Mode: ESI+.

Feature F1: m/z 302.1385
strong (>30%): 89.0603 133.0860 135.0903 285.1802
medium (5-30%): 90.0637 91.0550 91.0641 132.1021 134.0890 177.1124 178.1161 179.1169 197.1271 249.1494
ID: The ion is C17H20NO4+. Retention time: 2.8 min.
Assigned peaks: m/z 91.0550 C7H7+; m/z 132.1021 C6H14NO2+

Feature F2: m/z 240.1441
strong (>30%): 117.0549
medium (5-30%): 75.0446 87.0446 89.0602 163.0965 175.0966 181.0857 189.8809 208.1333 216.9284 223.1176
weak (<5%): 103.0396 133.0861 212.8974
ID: The ion is C9H22NO6+. Retention time: 2.8 min.
Assigned peaks: m/z 75.0446 C3H7O2+; m/z 87.0446 C4H7O2+; m/z 89.0602 C4H9O2+; m/z 117.0549 C5H9O3+; m/z 163.0965 C7H15O4+ (loss of C2H7NO2); m/z 175.0966 C8H15O4+ (loss of CH7NO2); m/z 223.1176 C9H19O6+ (loss of NH3)

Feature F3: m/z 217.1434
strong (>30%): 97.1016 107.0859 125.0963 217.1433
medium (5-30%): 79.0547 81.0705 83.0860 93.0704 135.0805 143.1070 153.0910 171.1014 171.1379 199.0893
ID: The ion is C11H21O4+. Retention time: 2.7 min.
Assigned peaks: m/z 79.0547 C6H7+; m/z 81.0705 C6H9+; m/z 83.0860 C6H11+; m/z 93.0704 C7H9+; m/z 97.1016 C7H13+; m/z 107.0859 C8H11+; m/z 125.0963 C8H13O+ (loss of C3H8O3); m/z 135.0805 C9H11O+ (loss of C2H10O3); m/z 143.1070 C8H15O2+ (loss of C3H6O2); m/z 153.0910 C9H13O2+ (loss of C2H8O2); m/z 171.1014 C9H15O3+ (loss of C2H6O); m/z 171.1379 C10H19O2+ (loss of CH2O2); m/z 217.1433 C11H21O4+ (precursor)

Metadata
Mass spectrometer: Q Exactive
Sample: method: basic mobile phase; run type: blank
Study: 2D-DOM I
Accession: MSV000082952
